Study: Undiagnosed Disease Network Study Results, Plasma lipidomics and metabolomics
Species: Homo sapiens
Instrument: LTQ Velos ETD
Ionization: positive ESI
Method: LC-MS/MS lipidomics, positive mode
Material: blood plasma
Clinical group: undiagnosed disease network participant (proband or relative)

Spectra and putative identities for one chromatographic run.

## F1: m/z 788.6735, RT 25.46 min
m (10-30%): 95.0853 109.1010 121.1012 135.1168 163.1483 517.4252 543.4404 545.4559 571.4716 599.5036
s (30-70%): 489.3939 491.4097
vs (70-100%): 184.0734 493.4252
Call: triacylglycerol; TG 46:4; C49H86O6; [M+NH4]+. Only the total of carbons and double bonds is known.
Peak assignments: 95.0853 C7H11+; 109.1010 C8H13+; 121.1012 C9H13+; 135.1168 C10H15+; 163.1483 C12H19+; 489.3939 C31H53O4+; 491.4097 C31H55O4+; 493.4252 C31H57O4+; 517.4252 C33H57O4+; 543.4404 C35H59O4+; 545.4559 C35H61O4+; 571.4716 C37H63O4+; 599.5036 C39H67O4+ (loss of C10H23NO2)

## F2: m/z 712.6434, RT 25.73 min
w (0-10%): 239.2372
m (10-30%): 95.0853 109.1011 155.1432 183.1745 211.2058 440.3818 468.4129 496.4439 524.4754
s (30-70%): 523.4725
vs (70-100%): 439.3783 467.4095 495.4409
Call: Lipid: TG 40:0 (C43H82O6, [M+NH4]+). Sum composition; the individual chains are not resolved.
Peak assignments: 95.0853 C7H11+; 109.1011 C8H13+; 155.1432 C10H19O+; 183.1745 C12H23O+; 211.2058 C14H27O+; 239.2372 C16H31O+; 439.3783 C27H51O4+; 467.4095 C29H55O4+; 495.4409 C31H59O4+; 523.4725 C33H63O4+ (loss of C10H23NO2)

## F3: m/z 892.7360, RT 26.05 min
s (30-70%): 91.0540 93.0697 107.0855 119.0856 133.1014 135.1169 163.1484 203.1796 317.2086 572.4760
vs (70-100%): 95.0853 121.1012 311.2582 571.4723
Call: Level 3: TG 54:8 | C57H94O6 | [M+NH4]+.
Peak assignments: 91.0540 C7H7+; 93.0697 C7H9+; 95.0853 C7H11+; 107.0855 C8H11+; 119.0856 C9H11+; 121.1012 C9H13+; 133.1014 C10H13+; 135.1169 C10H15+; 163.1484 C12H19+; 203.1796 C15H23+; 311.2582 C19H35O3+; 571.4723 C37H63O4+

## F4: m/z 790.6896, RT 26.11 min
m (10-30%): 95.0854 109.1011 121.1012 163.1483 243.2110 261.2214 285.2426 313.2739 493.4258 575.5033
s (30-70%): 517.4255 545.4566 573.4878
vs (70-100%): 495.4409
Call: [M+NH4]+ of TG 46:3, C49H88O6 (rule-based lipid annotation).
Peak assignments: 95.0854 C7H11+; 109.1011 C8H13+; 121.1012 C9H13+; 163.1483 C12H19+; 243.2110 C18H27+; 261.2214 C18H29O+; 285.2426 C17H33O3+; 313.2739 C19H37O3+; 493.4258 C31H57O4+; 495.4409 C31H59O4+; 517.4255 C33H57O4+; 545.4566 C35H61O4+; 573.4878 C37H65O4+; 575.5033 C37H67O4+

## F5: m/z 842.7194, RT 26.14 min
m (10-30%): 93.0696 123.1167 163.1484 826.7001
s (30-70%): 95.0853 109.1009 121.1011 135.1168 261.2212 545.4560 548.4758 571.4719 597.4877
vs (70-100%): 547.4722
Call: Lipid: TG 50:5 (C53H92O6, [M+NH4]+). Sum composition; the individual chains are not resolved.
Peak assignments: 93.0696 C7H9+; 95.0853 C7H11+; 109.1009 C8H13+; 121.1011 C9H13+; 123.1167 C9H15+; 135.1168 C10H15+; 163.1484 C12H19+; 261.2212 C18H29O+; 545.4560 C35H61O4+; 547.4722 C35H63O4+; 571.4719 C37H63O4+; 597.4877 C39H65O4+

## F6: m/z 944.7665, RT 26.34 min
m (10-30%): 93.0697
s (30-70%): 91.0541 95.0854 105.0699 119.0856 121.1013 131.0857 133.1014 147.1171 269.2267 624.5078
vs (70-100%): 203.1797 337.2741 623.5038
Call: Lipid: TG 58:10 (C61H98O6, [M+NH4]+). Sum composition; the individual chains are not resolved.
Peak assignments: 91.0541 C7H7+; 93.0697 C7H9+; 95.0854 C7H11+; 105.0699 C8H9+; 119.0856 C9H11+; 121.1013 C9H13+; 131.0857 C10H11+; 133.1014 C10H13+; 147.1171 C11H15+; 203.1797 C15H23+; 269.2267 C20H29+; 337.2741 C21H37O3+; 623.5038 C41H67O4+

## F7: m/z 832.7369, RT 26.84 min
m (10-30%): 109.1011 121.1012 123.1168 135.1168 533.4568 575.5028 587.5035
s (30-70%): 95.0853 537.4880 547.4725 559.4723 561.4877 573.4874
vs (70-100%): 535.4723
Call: Level 3: TG 49:3 | C52H94O6 | [M+NH4]+.
Peak assignments: 95.0853 C7H11+; 109.1011 C8H13+; 121.1012 C9H13+; 123.1168 C9H15+; 135.1168 C10H15+; 533.4568 C34H61O4+; 535.4723 C34H63O4+; 537.4880 C34H65O4+; 547.4725 C35H63O4+; 559.4723 C36H63O4+; 561.4877 C36H65O4+; 573.4874 C37H65O4+; 575.5028 C37H67O4+; 587.5035 C38H67O4+

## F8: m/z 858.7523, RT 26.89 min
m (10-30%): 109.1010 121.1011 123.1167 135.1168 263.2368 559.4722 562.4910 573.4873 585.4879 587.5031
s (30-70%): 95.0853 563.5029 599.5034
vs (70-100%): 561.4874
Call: Level 3: TG 51:4 | C54H96O6 | [M+NH4]+.
Peak assignments: 95.0853 C7H11+; 109.1010 C8H13+; 121.1011 C9H13+; 123.1167 C9H15+; 135.1168 C10H15+; 263.2368 C18H31O+; 559.4722 C36H63O4+; 561.4874 C36H65O4+; 563.5029 C36H67O4+; 573.4873 C37H65O4+; 585.4879 C38H65O4+; 587.5031 C38H67O4+; 599.5034 C39H67O4+

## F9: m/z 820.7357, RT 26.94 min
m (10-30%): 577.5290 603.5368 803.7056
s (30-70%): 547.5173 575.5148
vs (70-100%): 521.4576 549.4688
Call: [M+NH4]+ of TG 48:2, C51H94O6 (rule-based lipid annotation).
Peak assignments: 521.4576 C33H61O4+; 603.5368 C39H71O4+

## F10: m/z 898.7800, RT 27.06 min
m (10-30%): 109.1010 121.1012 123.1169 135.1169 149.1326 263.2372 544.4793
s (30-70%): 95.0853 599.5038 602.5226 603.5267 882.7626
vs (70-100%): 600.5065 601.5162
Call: Lipid: TG 54:5 (C57H100O6, [M+NH4]+). Only the total of carbons and double bonds is known.
Peak assignments: 95.0853 C7H11+; 109.1010 C8H13+; 121.1012 C9H13+; 123.1169 C9H15+; 135.1169 C10H15+; 149.1326 C11H17+; 263.2372 C18H31O+; 599.5038 C39H67O4+

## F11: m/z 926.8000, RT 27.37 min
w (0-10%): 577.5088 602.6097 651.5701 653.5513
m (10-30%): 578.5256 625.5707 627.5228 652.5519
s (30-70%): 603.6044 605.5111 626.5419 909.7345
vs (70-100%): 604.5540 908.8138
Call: Unassigned.

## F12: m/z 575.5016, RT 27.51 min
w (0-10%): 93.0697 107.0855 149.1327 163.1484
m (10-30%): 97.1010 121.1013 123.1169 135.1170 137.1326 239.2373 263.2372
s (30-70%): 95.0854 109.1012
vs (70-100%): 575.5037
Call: Ion formula C37H67O4+; adduct and structure open. Likely class: Glycerolipids. Estimated probability 0.99.
Peak assignments: 93.0697 C7H9+; 95.0854 C7H11+; 97.1010 C7H13+; 107.0855 C8H11+; 109.1012 C8H13+; 121.1013 C9H13+; 123.1169 C9H15+; 135.1170 C10H15+; 137.1326 C10H17+; 149.1327 C11H17+; 163.1484 C12H19+; 239.2373 C16H31O+; 263.2372 C18H31O+; 575.5037 precursor

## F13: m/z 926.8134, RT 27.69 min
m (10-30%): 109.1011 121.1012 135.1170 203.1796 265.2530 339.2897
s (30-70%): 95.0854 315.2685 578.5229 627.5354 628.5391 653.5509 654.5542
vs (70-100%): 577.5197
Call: Level 3: TG 56:5 | C59H104O6 | [M+NH4]+. Sum composition; the individual chains are not resolved.
Peak assignments: 95.0854 C7H11+; 109.1011 C8H13+; 121.1012 C9H13+; 135.1170 C10H15+; 203.1796 C15H23+; 265.2530 C18H33O+; 315.2685 C22H35O+; 339.2897 C21H39O3+; 577.5197 C37H69O4+; 627.5354 C41H71O4+; 653.5509 C43H73O4+

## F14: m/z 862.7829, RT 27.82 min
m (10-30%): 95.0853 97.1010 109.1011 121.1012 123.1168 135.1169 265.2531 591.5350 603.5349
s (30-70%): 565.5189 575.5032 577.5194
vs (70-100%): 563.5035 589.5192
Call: Level 3: TG 51:2 | C54H100O6 | [M+NH4]+. Only the total of carbons and double bonds is known.
Peak assignments: 95.0853 C7H11+; 97.1010 C7H13+; 109.1011 C8H13+; 121.1012 C9H13+; 123.1168 C9H15+; 135.1169 C10H15+; 265.2531 C18H33O+; 563.5035 C36H67O4+; 565.5189 C36H69O4+; 575.5032 C37H67O4+; 577.5194 C37H69O4+; 589.5192 C38H69O4+; 591.5350 C38H71O4+; 603.5349 C39H71O4+

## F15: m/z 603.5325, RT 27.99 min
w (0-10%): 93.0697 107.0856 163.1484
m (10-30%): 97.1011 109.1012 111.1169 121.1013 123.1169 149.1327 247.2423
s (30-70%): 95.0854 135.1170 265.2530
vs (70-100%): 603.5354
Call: Ion formula C39H71O4+; adduct and structure open. Likely class: Glycerolipids. Estimated probability 1.00.
Peak assignments: 93.0697 C7H9+; 95.0854 C7H11+; 97.1011 C7H13+; 107.0856 C8H11+; 109.1012 C8H13+; 111.1169 C8H15+; 121.1013 C9H13+; 123.1169 C9H15+; 135.1170 C10H15+; 149.1327 C11H17+; 163.1484 C12H19+; 247.2423 C18H31+; 265.2530 C18H33O+; 603.5354 precursor

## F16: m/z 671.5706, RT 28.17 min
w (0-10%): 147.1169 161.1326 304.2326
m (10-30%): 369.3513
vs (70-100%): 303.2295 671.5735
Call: Tentative: CE 18:2 (C45H76O2, [M+Na]+). Double-bond position and branching are not determined. Belongs to cholesteryl ester.
Peak assignments: 161.1326 C12H17+; 303.2295 C18H32NaO2+; 369.3513 C27H45+; 671.5735 precursor

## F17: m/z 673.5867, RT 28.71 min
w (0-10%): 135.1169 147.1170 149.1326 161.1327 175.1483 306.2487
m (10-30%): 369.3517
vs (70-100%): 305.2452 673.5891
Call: Ion C45H78NaO2+, likely [M+Na]+ of C45H78O2; structure open. Likely class: Steroids and steroid derivatives. Estimated probability 0.97.
Peak assignments: 135.1169 C10H15+; 147.1170 C11H15+; 149.1326 C11H17+; 161.1327 C12H17+; 175.1483 C13H19+; 305.2452 C18H34NaO2+; 369.3517 C27H45+; 673.5891 precursor

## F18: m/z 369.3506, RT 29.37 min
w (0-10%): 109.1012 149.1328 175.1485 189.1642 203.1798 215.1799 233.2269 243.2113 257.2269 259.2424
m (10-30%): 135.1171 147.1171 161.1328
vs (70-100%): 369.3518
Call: Ion formula C27H45+; adduct and structure open. Likely class: Steroids and steroid derivatives. Estimated probability 1.00.
Peak assignments: 109.1012 C8H13+; 135.1171 C10H15+; 147.1171 C11H15+; 149.1328 C11H17+; 161.1328 C12H17+; 175.1485 C13H19+ (loss of C14H26); 189.1642 C14H21+ (loss of C13H24); 203.1798 C15H23+ (loss of C12H22); 215.1799 C16H23+ (loss of C11H22); 233.2269 C17H29+ (loss of C10H16); 243.2113 C18H27+ (loss of C9H18); 257.2269 C19H29+ (loss of C8H16); 259.2424 C19H31+ (loss of C8H14); 369.3518 precursor
